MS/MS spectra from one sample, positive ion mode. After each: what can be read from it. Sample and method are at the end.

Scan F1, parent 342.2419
mz:57.070 h:71 label:C4H9+
mz:62.060 h:66 label:C2H8NO+
mz:67.054 h:117 label:C5H7+
mz:69.070 h:138 label:C5H9+
mz:71.086 h:164 label:C5H11+
mz:79.054 h:73 label:C6H7+
mz:81.070 h:999 label:C6H9+
mz:82.073 h:51
mz:83.085 h:67 label:C6H11+
mz:86.060 h:109 label:C4H8NO+
mz:93.070 h:172 label:C7H9+
mz:95.049 h:93 label:C6H7O+
mz:95.085 h:378 label:C7H11+
mz:97.101 h:57 label:C7H13+
mz:99.080 h:100 label:C6H11O+
mz:104.071 h:58 label:C4H10NO2+
mz:107.085 h:198 label:C8H11+
mz:109.028 h:54 label:C6H5O2+
mz:109.101 h:626 label:C8H13+
mz:120.044 h:913 label:C7H6NO+
mz:121.101 h:514 label:C9H13+
mz:123.044 h:113 label:C7H7O2+
mz:123.117 h:139 label:C9H15+
mz:135.117 h:140 label:C10H15+
mz:137.132 h:98 label:C10H17+
mz:138.055 h:726 label:C7H8NO2+
mz:145.101 h:93 label:C11H13+ (C11H19NO2 lost)
mz:147.117 h:94 label:C11H15+ (C11H17NO2 lost)
mz:149.132 h:250 label:C11H17+ (C11H15NO2 lost)
mz:155.070 h:80
mz:187.148 h:60 label:C14H19+ (C8H13NO2 lost)
mz:189.164 h:73 label:C14H21+ (C8H11NO2 lost)
mz:282.279 h:468
mz:293.190 h:50 label:C21H25O+ (CH7NO lost)
mz:325.216 h:52 label:C22H29O2+ (NH3 lost)
mz:342.242 h:68 label:C22H32NO2+ (precursor)
Ion formula C22H32NO2+; adduct and structure open. Class: Prenol lipids. tR 8.2 min.

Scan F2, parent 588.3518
mz:56.050 h:34 label:C3H6N+
mz:57.070 h:27 label:C4H9+
mz:60.045 h:511 label:C2H6NO+
mz:69.070 h:33 label:C5H9+
mz:74.060 h:64 label:C3H8NO+
mz:81.070 h:47 label:C6H9+
mz:83.085 h:27 label:C6H11+
mz:95.085 h:36 label:C7H11+
mz:191.070 h:56 label:C11H11O3+
mz:203.070 h:29 label:C12H11O3+
mz:205.086 h:44 label:C12H13O3+
mz:217.086 h:45 label:C13H13O3+
mz:219.065 h:35 label:C12H11O4+
mz:243.065 h:46 label:C14H11O4+
mz:245.081 h:39 label:C14H13O4+
mz:261.075 h:44 label:C14H13O5+
mz:264.268 h:32 label:C18H34N+
mz:265.252 h:62 label:C18H33O+
mz:271.060 h:123 label:C15H11O5+
mz:271.084 h:29
mz:273.077 h:33
mz:282.279 h:69 label:C18H36NO+
mz:287.078 h:57 label:C15H13NO5+•
mz:288.086 h:103 label:C15H14NO5+
mz:296.091 h:56 label:C17H14NO4+
mz:300.086 h:27 label:C16H14NO5+
mz:300.289 h:152 label:C18H38NO2+
mz:312.086 h:51 label:C17H14NO5+
mz:314.102 h:146 label:C17H16NO5+
mz:326.102 h:32
mz:330.097 h:93 label:C17H16NO6+
mz:332.112 h:102 label:C17H18NO6+
mz:552.332 h:37 label:C33H46NO6+ (2 H2O lost)
mz:570.341 h:255 label:C33H48NO7+ (H2O lost)
mz:571.345 h:49
mz:588.352 h:999 label:C33H50NO8+ (precursor)
Tentative composition C33H50NO8+. tR 8.3 min.

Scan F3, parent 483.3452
mz:55.054 h:116 label:C4H7+
mz:57.070 h:84 label:C4H9+
mz:69.070 h:197 label:C5H9+
mz:71.085 h:127 label:C5H11+
mz:81.070 h:191 label:C6H9+
mz:83.085 h:115 label:C6H11+
mz:85.065 h:895 label:C5H9O+
mz:93.070 h:80 label:C7H9+
mz:95.085 h:159 label:C7H11+
mz:97.065 h:76 label:C6H9O+
mz:97.101 h:101 label:C7H13+
mz:107.085 h:153 label:C8H11+
mz:109.101 h:81 label:C8H13+
mz:111.080 h:72 label:C7H11O+
mz:113.060 h:402 label:C6H9O2+
mz:121.101 h:78 label:C9H13+
mz:123.116 h:64 label:C9H15+
mz:125.096 h:96 label:C8H13O+
mz:133.101 h:72 label:C10H13+
mz:147.117 h:84 label:C11H15+
mz:149.132 h:83 label:C11H17+
mz:161.096 h:77 label:C11H13O+
mz:173.096 h:222 label:C12H13O+
mz:185.132 h:66 label:C14H17+
mz:187.112 h:96 label:C13H15O+
mz:189.111 h:77 label:C9H17O4+
mz:203.106 h:84 label:C13H15O2+
mz:267.174 h:66 label:C19H23O+
mz:287.054 h:100
mz:299.200 h:67 label:C20H27O2+ (C11H20O2 lost)
mz:353.246 h:64 label:C24H33O2+ (C7H14O2 lost)
mz:391.299 h:68 label:C28H39O+ (C3H8O3 lost)
mz:405.314 h:86 label:C29H41O+ (C2H6O3 lost)
mz:423.325 h:158 label:C29H43O2+ (C2H4O2 lost)
mz:465.336 h:65 label:C31H45O3+ (H2O lost)
mz:483.343 h:999 label:C31H47O4+ (precursor)
Formula only (level 4): ion C31H47O4+; adduct uncertain. tR 8.6 min.

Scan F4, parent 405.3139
mz:55.055 h:62 label:C4H7+
mz:57.070 h:185 label:C4H9+
mz:67.054 h:56 label:C5H7+
mz:69.070 h:891 label:C5H9+
mz:81.070 h:173 label:C6H9+
mz:83.085 h:271 label:C6H11+
mz:95.086 h:121 label:C7H11+
mz:97.065 h:135 label:C6H9O+
mz:107.085 h:48 label:C8H11+
mz:109.101 h:78 label:C8H13+
mz:111.080 h:553 label:C7H11O+
mz:125.132 h:53 label:C9H17+
mz:155.085 h:66 label:C12H11+
mz:157.101 h:192 label:C12H13+
mz:181.101 h:64 label:C14H13+
mz:183.117 h:46 label:C14H15+
mz:195.117 h:61 label:C15H15+
mz:207.117 h:80 label:C16H15+ (C13H26O lost)
mz:209.132 h:118 label:C16H17+ (C13H24O lost)
mz:219.116 h:47 label:C17H15+ (C12H26O lost)
mz:221.132 h:148 label:C17H17+ (C12H24O lost)
mz:223.148 h:83 label:C17H19+ (C12H22O lost)
mz:225.127 h:58 label:C16H17O+ (C13H24 lost)
mz:232.125 h:61
mz:233.132 h:90 label:C18H17+ (C11H24O lost)
mz:247.148 h:555 label:C19H19+ (C10H22O lost)
mz:248.153 h:133
mz:249.163 h:200 label:C19H21+ (C10H20O lost)
mz:261.164 h:57 label:C20H21+ (C9H20O lost)
mz:265.158 h:81 label:C19H21O+ (C10H20 lost)
mz:279.174 h:113 label:C20H23O+ (C9H18 lost)
mz:280.181 h:115 label:C20H24O+•
mz:281.188 h:45
mz:307.240 h:74
mz:373.288 h:125 label:C28H37+ (CH4O lost)
mz:405.315 h:999 label:C29H41O+ (precursor)
Ion formula C29H41O+; adduct and structure open. This ion alone may not settle the call. tR 9.9 min.

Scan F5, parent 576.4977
mz:55.055 h:144 label:C4H7+
mz:57.070 h:292 label:C4H9+
mz:67.054 h:650 label:C5H7+
mz:69.070 h:291 label:C5H9+
mz:71.086 h:267 label:C5H11+
mz:73.028 h:56
mz:79.054 h:122 label:C6H7+
mz:81.070 h:999 label:C6H9+
mz:83.085 h:347 label:C6H11+
mz:85.101 h:173
mz:93.070 h:197 label:C7H9+
mz:95.085 h:973 label:C7H11+
mz:97.101 h:350 label:C7H13+
mz:105.070 h:62 label:C8H9+
mz:107.085 h:149 label:C8H11+
mz:109.101 h:567 label:C8H13+
mz:111.116 h:102 label:C8H15+
mz:121.101 h:255 label:C9H13+
mz:123.117 h:336 label:C9H15+
mz:133.101 h:64 label:C10H13+
mz:135.117 h:201 label:C10H15+
mz:137.132 h:130 label:C10H17+
mz:147.117 h:189 label:C11H15+
mz:149.132 h:140 label:C11H17+
mz:151.148 h:65 label:C11H19+
mz:161.132 h:131 label:C12H17+
mz:163.148 h:143 label:C12H19+
mz:175.148 h:54 label:C13H19+
mz:243.210 h:56 label:C18H27+
mz:245.226 h:155 label:C18H29+
mz:261.221 h:268 label:C18H29O+
mz:263.236 h:264 label:C18H31O+
mz:279.232 h:379 label:C18H31O2+
mz:541.460 h:392 label:C36H61O3+ (H2O + NH3 lost)
mz:559.468 h:62
mz:576.502 h:290 label:C36H66NO4+ (precursor)
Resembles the [M+NH4]+ spectrum of DG 36:4 (m/z 634.5405); the precursor differs by -C3H6O. (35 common, 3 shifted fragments) Formula C36H62O4, [M+NH4]+. Treat the relationship as a lead only. tR 11.4 min.

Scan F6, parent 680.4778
mz:57.070 h:87 label:C4H9+
mz:60.045 h:258
mz:67.054 h:39
mz:74.096 h:32
mz:81.070 h:85 label:C6H9+
mz:95.085 h:37
mz:97.101 h:33
mz:109.101 h:35
mz:147.116 h:40 label:C11H15+
mz:194.118 h:32
mz:262.253 h:177 label:C18H32N+
mz:280.262 h:140 label:C18H34NO+
mz:298.273 h:38
mz:327.077 h:42 label:C18H16O4P+
mz:383.140 h:204 label:C22H24O4P+
mz:384.142 h:30
mz:412.155 h:78
mz:438.143 h:35
mz:439.202 h:536 label:C26H32O4P+
mz:440.202 h:112
mz:465.131 h:194
mz:481.299 h:35
mz:495.265 h:999 label:C30H40O4P+ (C12H27N lost)
mz:496.267 h:178
mz:551.327 h:425 label:C34H48O4P+ (C8H19N lost)
mz:552.329 h:74
mz:607.390 h:365 label:C38H56O4P+ (C4H11N lost)
mz:608.394 h:154
mz:609.260 h:172
mz:610.264 h:38
mz:637.291 h:70
mz:644.591 h:31
mz:662.604 h:233
mz:663.452 h:304 label:C42H64O4P+ (NH3 lost)
mz:664.454 h:104
Ion formula C42H67NO4P+; adduct and structure open. tR 11.7 min.

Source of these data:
Species: Alternaria
Mass spectrometer: Q Exactive
Study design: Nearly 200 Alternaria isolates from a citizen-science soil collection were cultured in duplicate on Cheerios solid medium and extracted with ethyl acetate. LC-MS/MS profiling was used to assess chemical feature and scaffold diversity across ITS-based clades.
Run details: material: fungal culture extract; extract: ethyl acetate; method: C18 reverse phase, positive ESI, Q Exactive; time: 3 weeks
Title: Chemical and Genetic Fungal Diversity
